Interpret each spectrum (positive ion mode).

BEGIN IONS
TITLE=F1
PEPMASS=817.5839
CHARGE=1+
337.2523 6 C24H33O+
355.2632 100 C24H35O2+
356.2669 26
357.2705 4
373.2737 40 C24H37O3+
374.2774 11
391.2843 4
END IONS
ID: Composition C48H81O10+; not identified further. Estimated probability 1.00. It comes off at 296 s.
Ranked candidates for C24H40O5 [2M+H]+: 0.30 cholic acid, CC(CCC(=O)O)C1CCC2C3C(O)CC4CC(O)CCC4(C)C3CC(O)C12C; 0.70 other

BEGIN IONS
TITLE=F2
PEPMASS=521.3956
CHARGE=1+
84.0808 19 C5H10N+
107.0861 5 C8H11+
119.0849 6 C9H11+
129.1013 31 C6H13N2O+
130.0861 23 C6H12NO2+
147.1133 37 C6H15N2O2+
148.0038 22
201.1649 7
229.1543 11 C11H21N2O3+
321.2549 24
339.2683 19
447.2489 6
463.2393 6
467.3718 7 C28H51O5+ loss of C2H2N2
483.2652 6
485.3748 100 C30H49N2O3+ loss of 2 H2O
486.3772 39
502.2565 18
503.2643 6
503.3842 71 C30H51N2O4+ loss of H2O
504.3867 29
521.3931 94 C30H53N2O5+ precursor
END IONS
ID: Lys-DCA, CC(CCC(=O)NC(CCCCN)C(=O)O)C1CCC2C3CCC4CC(O)CCC4(C)C3CC(O)C12C or a close isomer (C30H52N2O5, [M+H]+). Estimated probability 0.94. It comes off at 303 s.
Ranked candidates for C30H52N2O5 [M+H]+: 0.15 Lys-DCA, CC(CCC(=O)NC(CCCCN)C(=O)O)C1CCC2C3CCC4CC(O)CCC4(C)C3CC(O)C12C; 0.03 CC(CCC(=O)NCCCCC(N)C(=O)O)C1CCC2C3CCC4CC(O)CCC4(C)C3CC(O)C12C; 0.82 other

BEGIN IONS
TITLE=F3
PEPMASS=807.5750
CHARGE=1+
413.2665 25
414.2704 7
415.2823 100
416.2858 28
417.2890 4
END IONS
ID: Composition C48H80NaO8+; not identified further. Estimated probability 1.00. It comes off at 357 s.

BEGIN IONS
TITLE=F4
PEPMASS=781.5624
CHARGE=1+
145.0994 4
149.1337 3
215.1800 4 C16H23+
245.1528 2
259.1714 2
309.2589 58
310.2620 16
319.2436 4
327.2706 5
337.2538 25
338.2545 6
355.2635 80 C24H35O2+
356.2668 23
357.2748 7
373.2745 100 C24H37O3+
374.2766 20
375.2790 3
391.2851 38 C24H39O4+
392.2903 10
END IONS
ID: Composition C48H77O8+; not identified further. Estimated probability 1.00. It comes off at 361 s.

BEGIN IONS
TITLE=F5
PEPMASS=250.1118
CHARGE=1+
107.0354 3
109.0524 2
134.0461 60 C5H4N5+ loss of C6H12S
135.0498 5
140.0257 2
149.9969 3
152.0570 5
160.0745 6
161.0840 6
165.0226 20 C6H5N4S+ loss of C5H11N
167.0210 6
176.1062 7
182.0489 100 C6H8N5S+ loss of C5H8
183.0522 4
184.0513 4
188.1076 2
189.1130 4
194.0488 8 C7H8N5S+ loss of C4H8
204.1391 10
205.1413 5
217.1083 2
250.1125 3 C11H16N5S+ precursor
END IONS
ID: C11H16N5S+; most likely C11H15N5S as [M+H]+. No structure assigned. Estimated probability 0.96. It comes off at 292 s.
Ranked candidates for C11H15N5S [M+H]+: 0.34 N-(3-methylbut-2-enyl)-2-methylsulfanyl-7H-purin-6-amine, CSc1nc(NCC=C(C)C)c2[nH]cnc2n1; 0.66 other

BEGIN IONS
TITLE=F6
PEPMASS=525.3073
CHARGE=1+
72.0800 4
86.0964 26 C5H12N+
103.0556 4
116.0732 2
120.0804 78 C8H10N+
121.0831 8
143.1168 6 C7H15N2O+
166.0878 9
185.1647 6 C10H21N2O+
200.0466 2
213.1578 9
219.1488 100 C13H19N2O+
220.1506 13
233.1651 3
245.1864 2
247.1436 44 C14H19N2O2+
248.1478 9
279.1695 27 C15H23N2O3+
280.1755 7
284.1942 5
351.1614 3
523.2896 2
END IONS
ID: Composition C29H41N4O5+; not identified further. Likely class: Polypeptides. Estimated probability 0.99. It comes off at 272 s.

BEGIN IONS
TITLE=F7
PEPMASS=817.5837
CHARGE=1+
245.1547 4
337.2518 5 C24H33O+
355.2637 100 C24H35O2+
356.2668 26
357.2721 5
373.2738 51 C24H37O3+
374.2758 14
375.2809 3
391.2900 3
431.2749 2
END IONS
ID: Composition C48H81O10+; not identified further. Estimated probability 1.00. It comes off at 334 s.
Ranked candidates for C24H40O5 [2M+H]+: 0.30 cholic acid, CC(CCC(=O)O)C1CCC2C3C(O)CC4CC(O)CCC4(C)C3CC(O)C12C; 0.70 other

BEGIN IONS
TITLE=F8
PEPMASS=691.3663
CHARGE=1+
116.0711 25 C5H10NO2+
120.0804 46 C8H10N+
183.1135 44
201.1221 100 C9H17N2O3+
207.1130 51 C11H15N2O2+
229.1166 69
229.1562 46 C14H19N3+•
235.1078 52 C12H15N2O3+
298.1396 93 C13H20N3O5+
299.1439 22
303.1709 25 C17H23N2O3+
316.1477 79
348.1900 23 C18H26N3O4+
417.2119 36
435.2258 34 C26H31N2O4+
445.2085 56 C22H29N4O6+
463.2191 47
530.2974 23
548.3066 47 C27H42N5O7+ loss of C6H9NO3
558.2944 23
576.2999 61 C28H42N5O8+ loss of C5H9NO2
577.3071 29 C28H43N5O8+•
END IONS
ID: C33H51N6O10+; most likely C33H50N6O10 as [M+H]+. No structure assigned. Likely class: Polypeptides. Estimated probability 0.99. It comes off at 266 s.
Ranked candidates for C33H50N6O10 [M+H]+: 0.07 CCC(C)C(NC(=O)C(Cc1ccccc1)NC(=O)C(CO)NC(=O)C(CC(C)C)NC(=O)C(N)CC(=O)O)C(=O)N1CCCC1C(=O)O (in silico); 0.04 CCC(C)C(NC(=O)C(N)CC(=O)O)C(=O)NC(CO)C(=O)NC(Cc1ccccc1)C(=O)NC(C(=O)N1CCCC1C(=O)O)C(C)CC (in silico); 0.89 other

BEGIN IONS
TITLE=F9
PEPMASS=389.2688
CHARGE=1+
107.0854 15 C8H11+
119.0847 20 C9H11+
133.1011 20 C10H13+
145.1007 73 C11H13+
147.1166 100 C11H15+
157.1009 22 C12H13+
159.1174 35 C12H15+
161.1324 29 C12H17+
173.1316 17 C13H17+
197.1321 22 C15H17+ loss of C9H20O4
199.1487 48 C15H19+ loss of C9H18O4
211.1477 25 C16H19+ loss of C8H18O4
213.1636 38 C16H21+ loss of C8H16O4
215.1786 24 C16H23+ loss of C8H14O4
307.2413 25 C23H31+ loss of CH6O4
309.2571 44 C23H33+ loss of CH4O4
325.2522 98 C23H33O+ loss of CH2O2 + H2O
326.2565 25
335.2390 20
353.2472 35 C24H33O2+ loss of 2 H2O
355.2620 29
371.2572 19 C24H35O3+ loss of H2O
END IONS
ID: Composition C24H37O4+; not identified further. Estimated probability 1.00. It comes off at 363 s.

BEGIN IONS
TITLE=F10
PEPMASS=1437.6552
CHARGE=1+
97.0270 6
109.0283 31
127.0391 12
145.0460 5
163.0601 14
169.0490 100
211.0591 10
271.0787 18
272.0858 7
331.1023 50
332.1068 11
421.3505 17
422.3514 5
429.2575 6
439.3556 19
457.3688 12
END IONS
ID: Putatively soyasaponin Ab (C67H104O33, [M+H]+): C(O)C1(C)C(OC2OC(C(=O)O)C(O)C(O)C2OC2OC(CO)C(O)C(O)C2OC2OC(CO)C(O)C(O)C2O)CCC2(C)C1CCC1(C)C2CC=C2C3CC(C)(C)C(O)C(OC4OCC(O)C(OC5OC(COC(C)=O)C(OC(C)=O)C(OC(C)=O)C5OC(C)=O)C4O)C3(C)CCC21C Stereochemistry is not determined. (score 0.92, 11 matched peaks). It comes off at 314 s.

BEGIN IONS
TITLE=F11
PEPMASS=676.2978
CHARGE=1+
103.0560 9
120.0806 100 C8H10N+
121.0820 9
162.0914 9 C10H12NO+
166.0851 11 C9H12NO2+
207.1126 84 C11H15N2O2+
208.1174 13
217.0868 12
235.1092 43 C15H13N3+•
236.1106 10
249.1248 54 C16H15N3+•
250.1259 14
255.0661 26
277.1176 67 C14H17N2O4+
278.1245 11 C12H16N5O3+
313.1561 20 C21H19N3+•
346.1404 52
347.1433 10
364.1502 40 C17H22N3O6+
365.1523 10
511.2137 9 C33H27N4O2+ loss of C2H15NO7
674.3539 13
END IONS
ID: C35H42N5O9+; most likely C35H41N5O9 as [M+H]+. No structure assigned. Likely class: Carboxylic acids and derivatives. Estimated probability 0.97. It comes off at 258 s.
Ranked candidates for C35H41N5O9 [M+H]+: 0.13 NC(Cc1ccccc1)C(=O)NC(CCC(=O)O)C(=O)NC(CO)C(=O)NC(Cc1ccccc1)C(=O)NC(Cc1ccccc1)C(=O)O (in silico); 0.05 NC(CCC(=O)O)C(=O)NC(Cc1ccccc1)C(=O)NC(CO)C(=O)NC(Cc1ccccc1)C(=O)NC(Cc1ccccc1)C(=O)O (in silico); 0.82 other

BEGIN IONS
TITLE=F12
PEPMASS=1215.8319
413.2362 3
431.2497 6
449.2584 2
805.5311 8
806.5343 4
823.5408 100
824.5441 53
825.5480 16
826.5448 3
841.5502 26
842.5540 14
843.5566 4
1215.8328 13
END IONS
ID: Unknown. It comes off at 354 s.

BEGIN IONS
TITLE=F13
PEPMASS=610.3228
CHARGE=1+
86.0953 8 C5H12N+
116.0695 16 C5H10NO2+
120.0800 100 C8H10N+
121.0855 9
136.0771 7
189.0227 7
207.1110 9
217.0958 17 C12H13N2O2+
229.1210 7 C15H17O2+
229.1541 9 C11H21N2O3+
233.1667 14
235.1102 20
301.0685 5
358.1517 6
359.1573 16
364.1638 43 C21H22N3O3+
365.1618 12
382.1740 11 C21H24N3O4+
466.2381 7
468.2763 6
495.2655 6
607.3020 6
END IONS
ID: C32H44N5O7+; most likely C32H43N5O7 as [M+H]+. No structure assigned. Likely class: Polypeptides. Estimated probability 0.96. It comes off at 265 s.
Ranked candidates for C32H43N5O7 [M+H]+: 0.14 CC(C)CC(NC(=O)C(Cc1ccccc1)NC(=O)C(CO)NC(=O)C(N)Cc1ccccc1)C(=O)N1CCCC1C(=O)O (in silico); 0.10 CCC(C)C(NC(=O)C(Cc1ccccc1)NC(=O)C(CO)NC(=O)C(N)Cc1ccccc1)C(=O)N1CCCC1C(=O)O (in silico); 0.76 other

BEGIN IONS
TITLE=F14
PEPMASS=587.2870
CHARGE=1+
343.1651 100 C19H23N2O4+
344.1688 12
466.2338 7 C26H32N3O5+ loss of C7H7NO
467.2403 6
END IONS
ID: C33H39N4O6+; most likely C33H38N4O6 as [M+H]+. No structure assigned. Likely class: Tetrapyrroles and derivatives. Estimated probability 0.98. It comes off at 268 s.
Ranked candidates for C33H38N4O6 [M+H]+: 0.13 C=CC1=C(C)C(Cc2[nH]c(C=C3N=C(CC4NC(=O)C(C)=C4C=C)C(C)=C3CCC(=O)O)c(CCC(=O)O)c2C)NC1=O (in silico); 0.87 other

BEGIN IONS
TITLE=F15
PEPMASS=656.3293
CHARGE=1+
120.0808 59 C8H10N+
166.0853 8 C9H12NO2+
187.1444 57 C9H19N2O2+
188.1471 10
201.1250 12 C12H15N3+•
207.1121 10 C11H15N2O2+
213.0861 11 C9H13N2O4+
215.1378 52 C10H19N2O3+
249.1227 60 C13H17N2O3+
250.1266 10
277.1180 100 C14H17N2O4+
278.1206 16
279.1699 19 C15H23N2O3+
334.1416 10
360.1563 60
361.1544 10 C22H21N2O3+
378.1649 66 C18H24N3O6+
379.1653 25
445.2466 15 C28H33N2O3+
463.2544 11 C23H35N4O6+ loss of C10H11NO3
473.2379 19 C24H33N4O6+ loss of C9H13NO3
656.3340 9 C33H46N5O9+ precursor
END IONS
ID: C33H46N5O9+; most likely C33H45N5O9 as [M+H]+. No structure assigned. Estimated probability 0.98. It comes off at 256 s.
Ranked candidates for C33H45N5O9 [M+H]+: 0.12 CCC(C)C(NC(=O)C(NC(=O)C(CCC(=O)O)NC(=O)C(N)Cc1ccccc1)C(C)O)C(=O)NC(Cc1ccccc1)C(=O)O (in silico); 0.07 CC(C)CC(NC(=O)C(NC(=O)C(CCC(=O)O)NC(=O)C(N)Cc1ccccc1)C(C)O)C(=O)NC(Cc1ccccc1)C(=O)O (in silico); 0.81 other

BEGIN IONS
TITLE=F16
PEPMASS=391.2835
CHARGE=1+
95.0852 7
105.0697 10 C8H9+
107.0853 9 C8H11+
119.0855 12 C9H11+
133.1010 15 C10H13+
145.1010 19 C11H13+
147.1165 21 C11H15+
157.1016 9 C12H13+
159.1164 17 C12H15+
161.1315 14 C12H17+
173.1325 11 C13H17+
175.1478 8 C13H19+
199.1480 12 C15H19+ loss of C9H20O4
207.1373 11 C13H19O2+ loss of C11H20O2
213.1633 22 C16H21+ loss of C8H18O4
227.1795 8 C17H23+ loss of C7H16O4
241.1952 9 C18H25+ loss of C6H14O4
261.1847 7 C17H25O2+ loss of C7H14O2
319.2415 12 C24H31+ loss of H8O4
337.2517 21 C24H33O+ loss of 3 H2O
355.2628 100 C24H35O2+ loss of 2 H2O
356.2664 25
END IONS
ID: cholic acid, C24H40O5, [M+H-H2O]+, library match (level 2). SMILES CC(CCC(=O)O)C1CCC2C3C(O)CC4CC(O)CCC4(C)C3CC(O)C12C The isomer 3a,4b,7a-trihydroxy-5b-cholanoic acid (CC(CCC(=O)O)C1CCC2C3C(O)CC4C(O)C(O)CCC4(C)C3CCC12C) fits about as well. It comes off at 295 s.

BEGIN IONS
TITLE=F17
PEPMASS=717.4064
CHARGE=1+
91.0381 3
127.0380 2
145.0503 6
149.1329 2
163.0599 12 C6H11O5+
163.1468 2
195.1382 3
215.1787 2
221.1554 3
339.2711 6
340.2744 3
357.2788 100 C24H37O2+
358.2825 24
359.2855 5
375.2924 3
END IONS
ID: Composition C36H61O14+; not identified further. Estimated probability 0.98. It comes off at 323 s.

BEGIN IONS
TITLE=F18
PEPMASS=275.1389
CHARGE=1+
105.0697 26
118.0641 11 C8H8N+ loss of C7H11NO3
119.0862 6
130.0641 13 C9H8N+ loss of C6H11NO3
132.0804 27 C9H10N+ loss of C6H9NO3
142.0657 17 C10H8N+ loss of C5H11NO3
143.0669 6
144.0803 23 C10H10N+ loss of C5H9NO3
146.0606 78 C9H8NO+ loss of C6H11NO2
147.0655 8
159.0916 95 C10H11N2+ loss of C5H8O3
160.0961 18
170.0598 14 C11H8NO+ loss of C4H11NO2
188.0705 100 C11H10NO2+ loss of C4H9NO
189.0220 73
190.0248 11
205.0956 8
207.0320 66
208.0317 13
225.0448 43
226.0477 8
231.0595 13
END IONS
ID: [M+H]+ of C15H18N2O3. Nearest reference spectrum C4:0 N-Acyl Tryptophan, CCCC(=O)NC(Cc1c[nH]c2ccccc12)C(=O)O; the fit is partial, so an isomer is as likely. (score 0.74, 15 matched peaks). It comes off at 263 s.

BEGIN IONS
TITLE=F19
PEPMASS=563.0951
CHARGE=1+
215.0699 2
271.0603 100 C15H11O5+
272.0645 18
273.0650 2
293.0420 67 C15H10NaO5+
294.0441 9
309.0067 19
310.0115 4
311.0507 4 C15H12NaO6+
327.0180 16
328.0208 2
345.0282 24
346.0329 3
363.0394 28
364.0432 6
365.0400 2
END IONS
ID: Composition C30H20NaO10+; not identified further. Estimated probability 0.99. It comes off at 286 s.

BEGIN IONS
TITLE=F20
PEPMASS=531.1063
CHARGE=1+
255.0656 21 C15H11O4+
256.0687 4
274.0386 41
275.0451 8
277.0471 100 C15H10NaO4+
278.0507 17
279.0577 4
283.0438 25 C12H11O8+
284.0502 4
293.0129 4
311.0219 6
329.0340 9
END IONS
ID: Composition C30H20NaO8+; not identified further. Estimated probability 0.99. It comes off at 260 s.

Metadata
Organism or sample type: Acinonyx jubatus
Mass spectrometer: maXis
Method: C18 positive ESI maXis
Treatment: original diet (Special Beef)
Health: healthy
Material: feces
Project: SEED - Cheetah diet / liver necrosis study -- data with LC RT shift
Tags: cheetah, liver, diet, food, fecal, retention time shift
